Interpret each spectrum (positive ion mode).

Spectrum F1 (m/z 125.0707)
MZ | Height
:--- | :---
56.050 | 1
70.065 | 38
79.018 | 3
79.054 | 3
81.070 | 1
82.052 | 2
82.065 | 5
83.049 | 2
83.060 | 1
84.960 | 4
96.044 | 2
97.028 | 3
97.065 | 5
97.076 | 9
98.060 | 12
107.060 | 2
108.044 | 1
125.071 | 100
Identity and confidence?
Peaks explained: 98.060 C5H8NO+, 97.076 C5H9N2+, 70.065 C4H8N+. Ion formula C6H9N2O+; adduct and structure open. Confidence 0.91. RT 0.5 min.
Structure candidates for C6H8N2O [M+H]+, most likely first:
pyrrolidine-2-carbonyl cyanide, N#CC(=O)C1CCCN1 (0.07)
6,7-dihydro-5H-pyrrolo[1,2-c]imidazol-1-ol, Oc1ncn2c1CCC2 (0.03)
something else (0.90)

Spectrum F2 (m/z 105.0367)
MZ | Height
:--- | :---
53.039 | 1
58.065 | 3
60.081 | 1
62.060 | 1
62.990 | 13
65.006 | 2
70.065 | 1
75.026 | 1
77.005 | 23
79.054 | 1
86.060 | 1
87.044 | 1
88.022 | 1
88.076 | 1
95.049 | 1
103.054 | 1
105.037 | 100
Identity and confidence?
Main product ions: 77.005 C2H5OS+, 65.006 CH5OS+, 62.990 CH3OS+. Likely formula C4H8OS ([M+H]+, ion C4H9OS+). Confidence 0.96. RT 0.6 min.
Structure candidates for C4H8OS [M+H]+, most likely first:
tetrahydrothiophene 1-oxide, O=S1CCCC1 (0.26)
something else (0.74)

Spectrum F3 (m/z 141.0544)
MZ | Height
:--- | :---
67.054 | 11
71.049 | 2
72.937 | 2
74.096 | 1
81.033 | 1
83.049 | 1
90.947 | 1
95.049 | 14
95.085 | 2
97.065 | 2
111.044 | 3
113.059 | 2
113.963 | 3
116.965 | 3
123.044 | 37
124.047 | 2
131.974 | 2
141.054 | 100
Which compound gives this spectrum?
Peaks explained: 123.044 C7H7O2+, 95.049 C6H7O+. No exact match. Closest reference: 3,4-dihydroxyphenylglycol, OCC(O)c1ccc(O)c(O)c1 ([M+H-H2O]+ 153.0546), shifted by -12.0000 (-C). That gives C7H9O3+. The formula is firmer than the structure. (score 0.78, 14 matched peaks). RT 0.7 min.

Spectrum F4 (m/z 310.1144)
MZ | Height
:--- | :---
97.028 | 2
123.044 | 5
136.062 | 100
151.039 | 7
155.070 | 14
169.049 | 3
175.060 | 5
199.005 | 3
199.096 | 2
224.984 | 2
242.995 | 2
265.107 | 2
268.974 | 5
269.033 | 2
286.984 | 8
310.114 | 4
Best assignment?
Peaks explained: 175.060 C7H11O5+, 155.070 C8H11O3+, 151.039 C8H7O3+, 136.062 C5H6N5+. Likely formula C12H15N5O5 ([M+H]+, ion C12H16N5O5+). Class: Purine nucleosides. Confidence 0.95. RT 0.8 min.
Structure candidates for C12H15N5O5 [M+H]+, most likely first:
CC(=O)OCC1OC(n2cnc3c(N)ncnc32)C(O)C1O (0.24)
CC(=O)OC1C(O)C(CO)OC1n1cnc2c(N)ncnc21 (0.08)
CC(=O)OC1C(CO)OC(n2cnc3c(N)ncnc32)C1O (0.06)
something else (0.62)

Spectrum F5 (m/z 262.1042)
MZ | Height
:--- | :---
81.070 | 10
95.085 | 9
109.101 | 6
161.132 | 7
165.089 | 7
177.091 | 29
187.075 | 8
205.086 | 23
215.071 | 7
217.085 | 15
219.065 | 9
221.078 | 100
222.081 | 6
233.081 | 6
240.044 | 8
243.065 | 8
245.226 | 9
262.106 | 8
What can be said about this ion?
Ion formula C12H17NNaO4+; adduct and structure open. This ion alone may not settle the call. Confidence 0.97. RT 1.3 min.

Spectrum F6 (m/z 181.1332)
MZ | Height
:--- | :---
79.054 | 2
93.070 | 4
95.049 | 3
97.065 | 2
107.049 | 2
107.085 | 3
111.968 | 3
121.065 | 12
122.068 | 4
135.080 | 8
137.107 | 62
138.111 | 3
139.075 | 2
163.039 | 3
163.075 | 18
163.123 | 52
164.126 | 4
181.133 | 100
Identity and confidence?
Peaks explained: 163.123 C10H15N2+, 137.107 C8H13N2+, 121.065 C8H9O+. Ion formula C10H17N2O+; adduct and structure open. Confidence 0.99. RT 1.7 min.

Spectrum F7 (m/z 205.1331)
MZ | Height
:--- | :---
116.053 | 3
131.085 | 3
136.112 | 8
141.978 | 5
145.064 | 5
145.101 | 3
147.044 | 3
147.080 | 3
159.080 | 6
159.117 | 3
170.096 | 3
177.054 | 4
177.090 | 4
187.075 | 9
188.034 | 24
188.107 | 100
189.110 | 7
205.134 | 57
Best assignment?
Fragment formulas: 188.107 C12H14NO+, 136.112 C9H14N+. Ion formula C12H17N2O+; adduct and structure open. Confidence 0.99. RT 2.0 min.

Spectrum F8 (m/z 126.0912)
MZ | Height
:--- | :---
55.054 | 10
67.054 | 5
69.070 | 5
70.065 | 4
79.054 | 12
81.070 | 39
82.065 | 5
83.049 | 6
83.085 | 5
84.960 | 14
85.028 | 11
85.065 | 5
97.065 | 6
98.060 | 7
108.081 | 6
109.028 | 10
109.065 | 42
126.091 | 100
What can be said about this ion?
Main product ions: 109.065 C7H9O+, 98.060 C5H8NO+, 83.049 C5H7O+, 81.070 C6H9+, 79.054 C6H7+, 55.054 C4H7+. Ion formula C7H12NO+; adduct and structure open. Confidence 0.94. RT 2.3 min.

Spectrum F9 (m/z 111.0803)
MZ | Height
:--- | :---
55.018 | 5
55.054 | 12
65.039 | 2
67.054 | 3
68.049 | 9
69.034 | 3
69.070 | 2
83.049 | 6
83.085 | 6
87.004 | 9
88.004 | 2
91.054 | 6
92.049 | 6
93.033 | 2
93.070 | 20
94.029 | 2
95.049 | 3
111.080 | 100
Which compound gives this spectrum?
Main product ions: 93.070 C7H9+, 83.085 C6H11+, 83.049 C5H7O+, 55.054 C4H7+. Ion formula C7H11O+; adduct and structure open. Confidence 1.00. RT 2.5 min.

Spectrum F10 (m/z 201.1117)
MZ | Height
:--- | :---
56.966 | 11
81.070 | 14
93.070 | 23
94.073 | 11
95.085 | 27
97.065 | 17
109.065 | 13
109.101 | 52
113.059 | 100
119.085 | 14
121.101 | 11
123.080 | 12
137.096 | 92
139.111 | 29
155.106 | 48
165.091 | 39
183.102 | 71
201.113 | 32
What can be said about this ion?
Peaks explained: 183.102 C10H15O3+, 137.096 C9H13O+, 113.059 C6H9O2+. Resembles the [M+H]+ spectrum of 2-((1S)-1-Hydroxypentyl)-4-methoxy-2,3-dihydropyran-6-one (CCCCC(O)C1CC(OC)=CC(=O)O1, m/z 215.1278); the precursor differs by -CH2. Formula C10H16O4, [M+H]+. Treat the relationship as a lead only. RT 3.1 min.

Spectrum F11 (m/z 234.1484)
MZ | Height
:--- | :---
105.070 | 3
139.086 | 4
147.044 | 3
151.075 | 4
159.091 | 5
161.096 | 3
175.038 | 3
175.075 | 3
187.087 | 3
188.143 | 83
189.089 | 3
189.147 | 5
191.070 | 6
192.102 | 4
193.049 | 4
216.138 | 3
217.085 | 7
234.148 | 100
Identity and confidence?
Main product ions: 192.102 C11H14NO2+, 188.143 C13H18N+. Ion formula C14H20NO2+; adduct and structure open. Confidence 0.99. RT 3.2 min.

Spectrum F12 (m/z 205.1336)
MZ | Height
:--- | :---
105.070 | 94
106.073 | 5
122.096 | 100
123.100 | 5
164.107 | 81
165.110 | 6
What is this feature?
Ion formula C12H17N2O+; adduct and structure open. Confidence 1.00. RT 3.2 min.

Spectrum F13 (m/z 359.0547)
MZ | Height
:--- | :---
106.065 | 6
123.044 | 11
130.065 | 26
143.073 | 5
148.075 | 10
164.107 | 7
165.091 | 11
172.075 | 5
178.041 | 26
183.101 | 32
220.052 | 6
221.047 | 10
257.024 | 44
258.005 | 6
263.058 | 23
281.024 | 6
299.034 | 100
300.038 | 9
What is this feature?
Assigned ions: 299.034 C13H13Cl2N2O2+, 257.024 C11H11Cl2N2O+. Likely formula C15H16Cl2N2O4 ([M+H]+, ion C15H17Cl2N2O4+). Confidence 0.91. RT 3.3 min.

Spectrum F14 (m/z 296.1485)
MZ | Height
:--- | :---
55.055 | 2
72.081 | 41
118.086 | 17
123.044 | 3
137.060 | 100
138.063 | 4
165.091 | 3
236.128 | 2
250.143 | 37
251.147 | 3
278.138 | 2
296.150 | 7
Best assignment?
Fragment formulas: 250.143 C14H20NO3+, 137.060 C8H9O2+, 118.086 C5H12NO2+, 72.081 C4H10N+. Likely formula C15H21NO5 ([M+H]+, ion C15H22NO5+). Class: Carboxylic acids and derivatives. Confidence 0.97. RT 3.4 min.
Structure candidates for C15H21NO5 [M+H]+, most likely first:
COc1cc(CCC(=O)NC(C(=O)O)C(C)C)ccc1O (in silico) (0.11)
something else (0.89)

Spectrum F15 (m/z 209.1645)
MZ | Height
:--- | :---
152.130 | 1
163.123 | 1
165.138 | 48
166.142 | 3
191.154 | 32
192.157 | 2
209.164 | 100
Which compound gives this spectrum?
Fragment formulas: 191.154 C12H19N2+, 165.138 C10H17N2+. Likely formula C12H20N2O ([M+H]+, ion C12H21N2O+). Confidence 0.92. RT 3.5 min.

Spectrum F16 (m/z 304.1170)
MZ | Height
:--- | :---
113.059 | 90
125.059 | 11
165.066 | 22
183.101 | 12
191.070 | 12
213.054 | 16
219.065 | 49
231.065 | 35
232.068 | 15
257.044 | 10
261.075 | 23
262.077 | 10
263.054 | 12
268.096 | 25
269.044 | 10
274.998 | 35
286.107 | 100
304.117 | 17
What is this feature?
Peaks explained: 286.107 C16H16NO4+, 231.065 C13H11O4+, 219.065 C12H11O4+, 113.059 C6H9O2+. Likely formula C16H17NO5 ([M+H]+, ion C16H18NO5+). Confidence 0.84. RT 3.6 min.

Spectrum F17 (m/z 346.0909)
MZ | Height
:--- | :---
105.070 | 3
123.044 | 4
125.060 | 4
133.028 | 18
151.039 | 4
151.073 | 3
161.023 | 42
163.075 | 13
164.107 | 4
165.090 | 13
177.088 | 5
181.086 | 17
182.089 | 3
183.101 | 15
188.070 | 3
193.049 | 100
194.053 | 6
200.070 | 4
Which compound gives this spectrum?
Fragment formulas: 193.049 C10H9O4+, 161.023 C9H5O3+. Ion formula C17H16NO7+; adduct and structure open. Confidence 1.00. RT 3.7 min.

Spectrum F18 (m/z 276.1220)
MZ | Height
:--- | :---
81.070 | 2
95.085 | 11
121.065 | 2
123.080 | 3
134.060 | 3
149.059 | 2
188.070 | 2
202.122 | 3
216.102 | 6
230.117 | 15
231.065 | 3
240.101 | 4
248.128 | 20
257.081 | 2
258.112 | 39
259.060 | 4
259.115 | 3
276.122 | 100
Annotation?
Fragments: 258.112 C15H16NO3+, 248.128 C14H18NO3+, 230.117 C14H16NO2+, 95.085 C7H11+. Likely formula C15H17NO4 ([M+H]+, ion C15H18NO4+). Confidence 0.83. RT 3.7 min.

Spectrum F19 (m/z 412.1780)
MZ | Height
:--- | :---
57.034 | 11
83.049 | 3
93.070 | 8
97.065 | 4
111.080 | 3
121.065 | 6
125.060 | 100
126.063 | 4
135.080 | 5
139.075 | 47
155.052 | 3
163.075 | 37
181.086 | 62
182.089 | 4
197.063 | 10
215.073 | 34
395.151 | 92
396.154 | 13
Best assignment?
Assigned ions: 395.151 C20H27O6S+, 181.086 C10H13O3+, 125.060 C7H9O2+. Likely formula C20H26O6S ([M+NH4]+, ion C20H30NO6S+). Confidence 0.86. RT 3.7 min.

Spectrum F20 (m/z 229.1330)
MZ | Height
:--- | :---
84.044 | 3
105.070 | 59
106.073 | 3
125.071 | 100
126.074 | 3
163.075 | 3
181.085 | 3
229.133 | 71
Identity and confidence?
Peaks explained: 125.071 C6H9N2O+, 105.070 C8H9+. Likely formula C14H16N2O ([M+H]+, ion C14H17N2O+). Confidence 0.88. RT 3.7 min.

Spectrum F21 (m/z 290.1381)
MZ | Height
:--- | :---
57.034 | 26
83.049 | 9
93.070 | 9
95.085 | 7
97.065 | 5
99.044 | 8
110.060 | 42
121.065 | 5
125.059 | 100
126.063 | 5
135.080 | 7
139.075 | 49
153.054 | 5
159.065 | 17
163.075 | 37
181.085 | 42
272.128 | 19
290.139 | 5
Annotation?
Assigned ions: 181.085 C10H13O3+, 163.075 C10H11O2+, 139.075 C8H11O2+, 125.059 C7H9O2+, 110.060 C6H8NO+, 57.034 C3H5O+. Likely formula C16H19NO4 ([M+H]+, ion C16H20NO4+). Confidence 0.83. RT 3.8 min.

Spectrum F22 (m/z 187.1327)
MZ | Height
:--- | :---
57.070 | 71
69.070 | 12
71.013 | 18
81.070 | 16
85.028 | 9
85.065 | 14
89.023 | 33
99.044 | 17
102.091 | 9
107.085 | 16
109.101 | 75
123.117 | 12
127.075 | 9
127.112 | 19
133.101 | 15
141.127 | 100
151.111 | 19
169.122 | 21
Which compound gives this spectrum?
Fragment formulas: 141.127 C9H17O+, 109.101 C8H13+, 57.070 C4H9+. Ion formula C10H19O3+; adduct and structure open. Confidence 1.00. RT 3.8 min.

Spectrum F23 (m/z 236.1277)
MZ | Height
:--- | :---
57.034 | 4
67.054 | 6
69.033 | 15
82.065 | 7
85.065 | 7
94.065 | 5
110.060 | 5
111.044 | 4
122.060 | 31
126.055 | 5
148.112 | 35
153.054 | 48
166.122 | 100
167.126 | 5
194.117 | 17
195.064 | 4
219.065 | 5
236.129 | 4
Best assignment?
Assigned ions: 166.122 C10H16NO+, 153.054 C8H9O3+, 148.112 C10H14N+, 122.060 C7H8NO+. Ion formula C13H18NO3+; adduct and structure open. Confidence 0.98. RT 3.9 min.

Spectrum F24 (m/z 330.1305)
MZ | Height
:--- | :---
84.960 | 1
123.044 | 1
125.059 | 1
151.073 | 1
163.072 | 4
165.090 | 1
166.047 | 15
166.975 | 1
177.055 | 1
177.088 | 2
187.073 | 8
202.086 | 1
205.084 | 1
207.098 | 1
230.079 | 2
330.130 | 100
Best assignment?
Fragment formulas: 230.079 C11H13NNaO3+, 187.073 C10H12NaO2+, 177.088 C9H14NaO2+, 166.047 C6H9NNaO3+, 163.072 C8H12NaO2+, 151.073 C7H12NaO2+. Likely formula C16H21NO5 ([M+Na]+, ion C16H21NNaO5+). Confidence 0.97. RT 3.9 min.

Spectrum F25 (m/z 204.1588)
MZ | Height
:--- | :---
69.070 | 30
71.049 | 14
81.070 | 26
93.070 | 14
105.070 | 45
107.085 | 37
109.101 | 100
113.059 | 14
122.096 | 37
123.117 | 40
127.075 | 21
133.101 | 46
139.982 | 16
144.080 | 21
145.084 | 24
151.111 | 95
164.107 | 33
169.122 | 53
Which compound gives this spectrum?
Fragments: 169.122 C10H17O2+, 151.111 C10H15O+, 133.101 C10H13+, 123.117 C9H15+, 109.101 C8H13+, 105.070 C8H9+. Ion formula C10H22NO3+; adduct and structure open. Confidence 1.00. RT 3.9 min.

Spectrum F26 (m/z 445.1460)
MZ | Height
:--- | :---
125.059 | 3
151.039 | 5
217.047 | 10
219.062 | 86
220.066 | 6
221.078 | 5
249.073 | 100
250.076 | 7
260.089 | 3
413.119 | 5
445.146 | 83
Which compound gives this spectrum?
Fragment formulas: 249.073 C11H14NaO5+, 219.062 C10H12NaO4+, 217.047 C10H10NaO4+. Likely formula C21H26O9 ([M+Na]+, ion C21H26NaO9+). Confidence 0.99. RT 3.9 min.

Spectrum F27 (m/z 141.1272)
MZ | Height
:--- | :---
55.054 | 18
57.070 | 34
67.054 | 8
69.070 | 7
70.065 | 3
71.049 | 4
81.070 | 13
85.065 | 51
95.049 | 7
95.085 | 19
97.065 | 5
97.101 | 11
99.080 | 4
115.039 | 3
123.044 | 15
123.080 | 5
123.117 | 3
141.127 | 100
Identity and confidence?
Fragments: 95.085 C7H11+, 85.065 C5H9O+, 57.070 C4H9+. Ion formula C9H17O+; adduct and structure open. Confidence 1.00. RT 4.0 min.

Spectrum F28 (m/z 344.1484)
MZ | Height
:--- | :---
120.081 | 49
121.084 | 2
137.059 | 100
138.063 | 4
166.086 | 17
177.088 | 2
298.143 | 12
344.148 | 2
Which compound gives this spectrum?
Assigned ions: 298.143 C18H20NO3+, 166.086 C9H12NO2+, 137.059 C8H9O2+, 120.081 C8H10N+. Ion formula C19H22NO5+; adduct and structure open. Class: Carboxylic acids and derivatives. Confidence 1.00. RT 4.0 min.

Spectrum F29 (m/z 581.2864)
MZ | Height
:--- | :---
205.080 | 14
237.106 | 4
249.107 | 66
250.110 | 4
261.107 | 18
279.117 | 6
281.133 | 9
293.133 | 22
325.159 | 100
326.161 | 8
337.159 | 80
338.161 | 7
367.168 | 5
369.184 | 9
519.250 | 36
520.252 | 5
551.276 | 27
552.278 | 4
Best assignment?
Fragments: 551.276 C30H37F2N6S+, 261.107 C19H14F+, 249.107 C18H14F+, 205.080 C8H14FN2OS+. Formula C31H38F2N6OS ([M+H]+), rings plus double bonds: 15. No structure assigned. RT 4.0 min.

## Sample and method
Organism or sample type: Alternaria
Instrument: Q Exactive
Time: 3 weeks
Material: fungal culture extract
Method: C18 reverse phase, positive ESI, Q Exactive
Extract: ethyl acetate
Project: Chemical and Genetic Fungal Diversity
Tags: LCMS, ALTERNARIA
Repository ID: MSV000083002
